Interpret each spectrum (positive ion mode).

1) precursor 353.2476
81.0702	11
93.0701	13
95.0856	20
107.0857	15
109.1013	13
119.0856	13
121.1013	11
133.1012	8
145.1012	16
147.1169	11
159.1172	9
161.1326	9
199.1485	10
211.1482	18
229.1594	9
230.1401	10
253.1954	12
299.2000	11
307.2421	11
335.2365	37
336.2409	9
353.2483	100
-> Composition C24H33O2+; not identified further. Estimated probability 0.99. Observed at 4.8 min.
Peaks: 81.0702: C6H9+; 93.0701: C7H9+; 95.0856: C7H11+; 107.0857: C8H11+; 109.1013: C8H13+; 119.0856: C9H11+; 121.1013: C9H13+; 133.1012: C10H13+; 145.1012: C11H13+; 147.1169: C11H15+; 159.1172: C12H15+; 161.1326: C12H17+; 199.1485: C15H19+; 211.1482: C16H19+; 229.1594: C16H21O+; 253.1954: C19H25+; 299.2000: C20H27O2+; 307.2421: C23H31+; 335.2365: C24H31O+; 353.2483: C24H33O2+ precursor

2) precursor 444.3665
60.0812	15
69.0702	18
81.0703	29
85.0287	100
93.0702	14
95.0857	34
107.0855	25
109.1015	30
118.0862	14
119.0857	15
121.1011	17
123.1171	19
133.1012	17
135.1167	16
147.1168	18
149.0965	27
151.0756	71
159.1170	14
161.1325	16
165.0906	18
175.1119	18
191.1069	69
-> acylcarnitine; CAR 18:0;O; C25H49NO5; [M+H]+. Only the carbons, unsaturation and extra oxygens of the chain are known. Observed at 4.9 min.
Peaks: 60.0812: C3H10N+; 69.0702: C5H9+; 81.0703: C6H9+; 85.0287: C4H5O2+; 93.0702: C7H9+; 95.0857: C7H11+; 107.0855: C8H11+; 109.1015: C8H13+; 118.0862: C5H12NO2+; 119.0857: C9H11+; 121.1011: C9H13+; 123.1171: C9H15+; 133.1012: C10H13+; 135.1167: C10H15+; 147.1168: C11H15+; 149.0965: C10H13O+; 151.0756: C9H11O2+; 159.1170: C12H15+; 161.1325: C12H17+; 165.0906: C10H13O2+; 175.1119: C12H15O+; 191.1069: C12H15O2+

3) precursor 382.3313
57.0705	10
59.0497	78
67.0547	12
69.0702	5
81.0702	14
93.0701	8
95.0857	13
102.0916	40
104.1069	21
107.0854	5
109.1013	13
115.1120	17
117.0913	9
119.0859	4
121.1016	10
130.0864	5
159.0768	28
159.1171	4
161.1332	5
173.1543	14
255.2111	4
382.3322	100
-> Composition C23H44NO3+; not identified further. Estimated probability 0.95. Observed at 4.9 min.
Peaks: 57.0705: C4H9+; 59.0497: C3H7O+; 67.0547: C5H7+; 69.0702: C5H9+; 81.0702: C6H9+; 93.0701: C7H9+; 95.0857: C7H11+; 102.0916: C5H12NO+; 104.1069: C5H14NO+; 107.0854: C8H11+; 109.1013: C8H13+; 115.1120: C7H15O+; 117.0913: C6H13O2+; 119.0859: C9H11+; 121.1016: C9H13+; 130.0864: C6H12NO2+; 159.1171: C12H15+; 161.1332: C12H17+; 173.1543: C10H21O2+; 382.3322: C23H44NO3+ precursor

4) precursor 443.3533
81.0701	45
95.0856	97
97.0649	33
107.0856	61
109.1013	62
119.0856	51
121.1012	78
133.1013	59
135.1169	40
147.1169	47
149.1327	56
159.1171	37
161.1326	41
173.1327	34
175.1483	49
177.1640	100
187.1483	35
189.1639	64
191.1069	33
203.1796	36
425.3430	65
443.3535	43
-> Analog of 22-Hydoxy-2-hopen-1-one (CC(C)(O)C1CCC2(C)C1CCC1(C)C2CCC2C3(C)C(=O)C=CC(C)(C)C3CCC21C); mass difference +1.9793, +O -CH2. Formula C29H46O3, [M+H]+. The scaffold is a hypothesis. Observed at 4.9 min.
Peaks: 81.0701: C6H9+; 95.0856: C7H11+; 97.0649: C6H9O+; 107.0856: C8H11+; 109.1013: C8H13+; 119.0856: C9H11+; 121.1012: C9H13+; 133.1013: C10H13+; 135.1169: C10H15+; 147.1169: C11H15+; 149.1327: C11H17+; 159.1171: C12H15+; 161.1326: C12H17+; 173.1327: C13H17+; 175.1483: C13H19+; 177.1640: C13H21+; 187.1483: C14H19+; 189.1639: C14H21+; 203.1796: C15H23+; 425.3430: C29H45O2+; 443.3535: C29H47O3+ precursor

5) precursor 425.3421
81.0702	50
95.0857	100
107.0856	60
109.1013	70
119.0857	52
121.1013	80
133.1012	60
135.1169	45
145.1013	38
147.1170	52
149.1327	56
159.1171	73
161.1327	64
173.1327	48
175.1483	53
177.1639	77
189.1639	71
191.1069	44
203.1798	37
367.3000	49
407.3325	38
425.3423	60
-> Composition C29H45O2+; not identified further. Estimated probability 1.00. Observed at 5.0 min.
Peaks: 81.0702: C6H9+; 95.0857: C7H11+; 107.0856: C8H11+; 109.1013: C8H13+; 119.0857: C9H11+; 121.1013: C9H13+; 133.1012: C10H13+; 135.1169: C10H15+; 145.1013: C11H13+; 147.1170: C11H15+; 149.1327: C11H17+; 159.1171: C12H15+; 161.1327: C12H17+; 173.1327: C13H17+; 175.1483: C13H19+; 177.1639: C13H21+; 189.1639: C14H21+; 191.1069: C12H15O2+; 203.1798: C15H23+; 367.3000: C26H39O+; 407.3325: C29H43O+; 425.3423: C29H45O2+ precursor

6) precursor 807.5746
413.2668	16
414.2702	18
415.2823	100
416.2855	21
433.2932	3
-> Composition C48H80NaO8+; not identified further. Class: Steroids and steroid derivatives. Estimated probability 1.00. Observed at 5.0 min.
Peaks: 415.2823: C24H40NaO4+

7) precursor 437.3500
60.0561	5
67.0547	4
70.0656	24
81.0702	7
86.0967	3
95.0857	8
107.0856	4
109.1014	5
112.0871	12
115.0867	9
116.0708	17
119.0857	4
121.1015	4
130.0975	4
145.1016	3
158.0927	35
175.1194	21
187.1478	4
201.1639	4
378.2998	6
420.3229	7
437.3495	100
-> Ion C24H45N4O3+, likely [M+H]+ of C24H44N4O3; structure open. Class: Carboxylic acids and derivatives. Estimated probability 0.96. Observed at 5.0 min.
Peaks: 67.0547: C5H7+; 70.0656: C4H8N+; 81.0702: C6H9+; 86.0967: C5H12N+; 95.0857: C7H11+; 107.0856: C8H11+; 109.1014: C8H13+; 112.0871: C5H10N3+; 115.0867: C5H11N2O+; 116.0708: C5H10NO2+; 119.0857: C9H11+; 121.1015: C9H13+; 130.0975: C5H12N3O+; 145.1016: C11H13+; 158.0927: C6H12N3O2+; 175.1194: C6H15N4O2+; 187.1478: C14H19+; 201.1639: C15H21+; 378.2998: C23H40NO3+; 420.3229: C24H42N3O3+; 437.3495: C24H45N4O3+ precursor

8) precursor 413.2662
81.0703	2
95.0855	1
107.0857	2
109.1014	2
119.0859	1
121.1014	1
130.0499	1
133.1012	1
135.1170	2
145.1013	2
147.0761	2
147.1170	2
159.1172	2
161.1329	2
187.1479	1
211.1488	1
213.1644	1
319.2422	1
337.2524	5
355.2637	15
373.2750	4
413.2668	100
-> Composition C24H38NaO4+; not identified further. Class: Steroids and steroid derivatives. Estimated probability 1.00. Observed at 5.0 min.
Peaks: 81.0703: C6H9+; 95.0855: C7H11+; 107.0857: C8H11+; 109.1014: C8H13+; 119.0859: C9H11+; 121.1014: C9H13+; 133.1012: C10H13+; 135.1170: C10H15+; 145.1013: C11H13+; 147.1170: C11H15+; 159.1172: C12H15+; 161.1329: C12H17+; 187.1479: C14H19+; 211.1488: C16H19+; 213.1644: C16H21+; 319.2422: C24H31+; 355.2637: C24H35O2+; 373.2750: C24H37O3+; 413.2668: C24H38NaO4+ precursor

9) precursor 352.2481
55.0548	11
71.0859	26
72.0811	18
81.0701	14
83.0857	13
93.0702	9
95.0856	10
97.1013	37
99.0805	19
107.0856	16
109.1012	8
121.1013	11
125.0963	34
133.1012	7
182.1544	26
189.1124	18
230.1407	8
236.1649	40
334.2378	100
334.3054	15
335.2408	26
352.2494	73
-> Composition C20H34NO4+; not identified further. Estimated probability 0.99. Observed at 5.0 min.
Peaks: 55.0548: C4H7+; 71.0859: C5H11+; 72.0811: C4H10N+; 81.0701: C6H9+; 83.0857: C6H11+; 93.0702: C7H9+; 95.0856: C7H11+; 97.1013: C7H13+; 99.0805: C6H11O+; 107.0856: C8H11+; 109.1012: C8H13+; 121.1013: C9H13+; 125.0963: C8H13O+; 133.1012: C10H13+; 182.1544: C11H20NO+; 189.1124: C9H17O4+; 236.1649: C14H22NO2+; 334.2378: C20H32NO3+; 352.2494: C20H34NO4+ precursor

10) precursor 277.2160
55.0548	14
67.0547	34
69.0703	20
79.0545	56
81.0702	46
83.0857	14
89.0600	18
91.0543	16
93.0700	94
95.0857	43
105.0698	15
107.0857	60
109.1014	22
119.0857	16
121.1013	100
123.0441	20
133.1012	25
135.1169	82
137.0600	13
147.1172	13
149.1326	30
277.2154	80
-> C18H30O3, seen as [M+H-H2O]+: FA 18:3;O. Observed at 5.0 min.
Peaks: 55.0548: C4H7+; 67.0547: C5H7+; 69.0703: C5H9+; 79.0545: C6H7+; 81.0702: C6H9+; 83.0857: C6H11+; 91.0543: C7H7+; 93.0700: C7H9+; 95.0857: C7H11+; 105.0698: C8H9+; 107.0857: C8H11+; 109.1014: C8H13+; 119.0857: C9H11+; 121.1013: C9H13+; 133.1012: C10H13+; 135.1169: C10H15+; 137.0600: C8H9O2+; 147.1172: C11H15+; 149.1326: C11H17+; 277.2154: C18H29O2+ precursor

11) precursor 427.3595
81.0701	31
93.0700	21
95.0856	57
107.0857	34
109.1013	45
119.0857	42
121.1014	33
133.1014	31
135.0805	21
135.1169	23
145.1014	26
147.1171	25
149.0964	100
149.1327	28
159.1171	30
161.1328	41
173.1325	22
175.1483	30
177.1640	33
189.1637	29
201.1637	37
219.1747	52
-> Composition C29H47O2+; not identified further. Class: Prenol lipids. Estimated probability 0.99. Observed at 5.0 min.
Peaks: 81.0701: C6H9+; 93.0700: C7H9+; 95.0856: C7H11+; 107.0857: C8H11+; 109.1013: C8H13+; 119.0857: C9H11+; 121.1014: C9H13+; 133.1014: C10H13+; 135.0805: C9H11O+; 135.1169: C10H15+; 145.1014: C11H13+; 147.1171: C11H15+; 149.0964: C10H13O+; 149.1327: C11H17+; 159.1171: C12H15+; 161.1328: C12H17+; 173.1325: C13H17+; 175.1483: C13H19+; 177.1640: C13H21+; 189.1637: C14H21+; 201.1637: C15H21+; 219.1747: C15H23O+

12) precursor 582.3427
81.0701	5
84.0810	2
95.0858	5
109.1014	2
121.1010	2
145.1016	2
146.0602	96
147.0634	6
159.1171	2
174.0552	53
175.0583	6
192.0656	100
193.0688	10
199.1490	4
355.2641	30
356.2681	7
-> Ion C34H48NO7+, likely [M+H]+ of C34H47NO7; structure open. Class: Steroids and steroid derivatives. Estimated probability 0.96. Observed at 5.0 min.
Peaks: 81.0701: C6H9+; 95.0858: C7H11+; 146.0602: C9H8NO+; 174.0552: C10H8NO2+; 192.0656: C10H10NO3+; 355.2641: C24H35O2+
Chance of each structure for C34H47NO7 [M+H]+: CC(CCC(=O)O)C1CCC2C3C(O)CC4CC(OC(=O)CC5C(=O)Nc6ccccc65)CCC4(C)C3CC(O)C12C (in silico), p=0.17; other, p=0.83

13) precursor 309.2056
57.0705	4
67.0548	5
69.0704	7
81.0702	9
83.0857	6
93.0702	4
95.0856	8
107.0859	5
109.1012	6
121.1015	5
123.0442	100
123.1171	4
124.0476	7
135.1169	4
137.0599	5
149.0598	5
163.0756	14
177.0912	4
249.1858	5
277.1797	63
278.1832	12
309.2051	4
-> Composition C18H29O4+; not identified further. Estimated probability 1.00. Observed at 5.0 min.
Peaks: 67.0548: C5H7+; 69.0704: C5H9+; 81.0702: C6H9+; 83.0857: C6H11+; 93.0702: C7H9+; 95.0856: C7H11+; 107.0859: C8H11+; 109.1012: C8H13+; 121.1015: C9H13+; 123.0442: C7H7O2+; 137.0599: C8H9O2+; 149.0598: C9H9O2+; 163.0756: C10H11O2+; 249.1858: C16H25O2+; 277.1797: C17H25O3+; 309.2051: C18H29O4+ precursor

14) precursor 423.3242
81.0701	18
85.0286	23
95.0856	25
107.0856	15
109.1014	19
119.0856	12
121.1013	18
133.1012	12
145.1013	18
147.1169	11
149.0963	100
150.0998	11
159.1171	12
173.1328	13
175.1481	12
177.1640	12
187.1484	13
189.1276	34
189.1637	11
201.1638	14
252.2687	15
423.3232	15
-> Composition C29H43O2+; not identified further. Class: Prenol lipids. Estimated probability 0.99. Observed at 5.1 min.
Peaks: 81.0701: C6H9+; 85.0286: C4H5O2+; 95.0856: C7H11+; 107.0856: C8H11+; 109.1014: C8H13+; 119.0856: C9H11+; 121.1013: C9H13+; 133.1012: C10H13+; 145.1013: C11H13+; 147.1169: C11H15+; 149.0963: C10H13O+; 159.1171: C12H15+; 173.1328: C13H17+; 175.1481: C13H19+; 177.1640: C13H21+; 187.1484: C14H19+; 189.1276: C13H17O+; 189.1637: C14H21+; 201.1638: C15H21+; 423.3232: C29H43O2+ precursor

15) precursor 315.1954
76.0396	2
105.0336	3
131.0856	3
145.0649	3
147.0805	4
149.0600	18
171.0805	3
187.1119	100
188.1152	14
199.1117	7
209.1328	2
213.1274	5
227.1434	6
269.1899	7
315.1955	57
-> [M+H]+, C20H26O3, CC(C)c1ccc2c(c1)C(=O)CC1C(C)(C(=O)O)CCCC21C, 1,4a-dimethyl-9-oxo-7-propan-2-yl-3,4,10,10a-tetrahydro-2H-phenanthrene-1-carboxylic acid [level 2]. (Lipids and lipid-like molecules > Prenol lipids). Observed at 5.1 min.
Peaks: 131.0856: C10H11+; 145.0649: C10H9O+; 147.0805: C10H11O+; 171.0805: C12H11O+; 187.1119: C13H15O+; 199.1117: C14H15O+; 209.1328: C16H17+; 213.1274: C15H17O+; 227.1434: C16H19O+; 269.1899: C19H25O+; 315.1955: C20H27O3+ precursor

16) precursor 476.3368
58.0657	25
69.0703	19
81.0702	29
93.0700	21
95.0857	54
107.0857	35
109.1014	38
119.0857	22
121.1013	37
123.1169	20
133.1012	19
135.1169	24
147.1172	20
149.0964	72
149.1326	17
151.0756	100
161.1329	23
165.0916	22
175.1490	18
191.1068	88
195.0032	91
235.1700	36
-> Composition C28H46NO5+; not identified further. Estimated probability 1.00. Observed at 5.1 min.
Peaks: 69.0703: C5H9+; 81.0702: C6H9+; 93.0700: C7H9+; 95.0857: C7H11+; 107.0857: C8H11+; 109.1014: C8H13+; 119.0857: C9H11+; 121.1013: C9H13+; 123.1169: C9H15+; 133.1012: C10H13+; 135.1169: C10H15+; 147.1172: C11H15+; 149.0964: C10H13O+; 149.1326: C11H17+; 151.0756: C9H11O2+; 161.1329: C12H17+; 165.0916: C10H13O2+; 175.1490: C13H19+; 191.1068: C12H15O2+; 235.1700: C15H23O2+

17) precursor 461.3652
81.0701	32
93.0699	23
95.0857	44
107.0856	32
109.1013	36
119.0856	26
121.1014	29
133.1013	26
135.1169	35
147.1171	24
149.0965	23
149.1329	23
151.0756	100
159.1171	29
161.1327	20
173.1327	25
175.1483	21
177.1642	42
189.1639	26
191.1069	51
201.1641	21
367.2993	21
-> Ion C29H49O4+, likely [M+H]+ of C29H48O4; structure open. Estimated probability 0.73. Observed at 5.1 min.
Peaks: 81.0701: C6H9+; 93.0699: C7H9+; 95.0857: C7H11+; 107.0856: C8H11+; 109.1013: C8H13+; 119.0856: C9H11+; 121.1014: C9H13+; 133.1013: C10H13+; 135.1169: C10H15+; 147.1171: C11H15+; 149.0965: C10H13O+; 149.1329: C11H17+; 151.0756: C9H11O2+; 159.1171: C12H15+; 161.1327: C12H17+; 173.1327: C13H17+; 175.1483: C13H19+; 177.1642: C13H21+; 189.1639: C14H21+; 191.1069: C12H15O2+; 201.1641: C15H21+; 367.2993: C26H39O+

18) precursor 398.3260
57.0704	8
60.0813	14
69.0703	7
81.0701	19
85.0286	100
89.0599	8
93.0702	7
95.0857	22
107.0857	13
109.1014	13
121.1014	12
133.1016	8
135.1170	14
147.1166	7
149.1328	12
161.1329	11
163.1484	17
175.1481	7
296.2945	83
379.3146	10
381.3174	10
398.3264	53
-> CAR 16:1, C23H43NO4, [M+H]+; acylcarnitine by its class-specific fragments. Double-bond position and branching are not determined. Observed at 5.1 min.
Peaks: 57.0704: C4H9+; 60.0813: C3H10N+; 69.0703: C5H9+; 81.0701: C6H9+; 85.0286: C4H5O2+; 93.0702: C7H9+; 95.0857: C7H11+; 107.0857: C8H11+; 109.1014: C8H13+; 121.1014: C9H13+; 133.1016: C10H13+; 135.1170: C10H15+; 147.1166: C11H15+; 149.1328: C11H17+; 161.1329: C12H17+; 163.1484: C12H19+; 175.1481: C13H19+; 296.2945: C19H38NO+; 398.3264: C23H44NO4+ precursor

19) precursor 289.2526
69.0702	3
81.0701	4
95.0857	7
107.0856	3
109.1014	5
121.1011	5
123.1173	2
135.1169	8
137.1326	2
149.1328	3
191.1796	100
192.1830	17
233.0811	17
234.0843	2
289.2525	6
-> Composition C20H33O+; not identified further. Estimated probability 1.00. Observed at 5.1 min.
Peaks: 95.0857: C7H11+; 109.1014: C8H13+; 121.1011: C9H13+; 135.1169: C10H15+; 191.1796: C14H23+; 289.2525: C20H33O+ precursor

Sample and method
Organism: Mus musculus
MS platform: QExactive
Strain: DBA/2J
Time: 1 week
Material: feces
Title: Mouse Paroxetine administration
MassIVE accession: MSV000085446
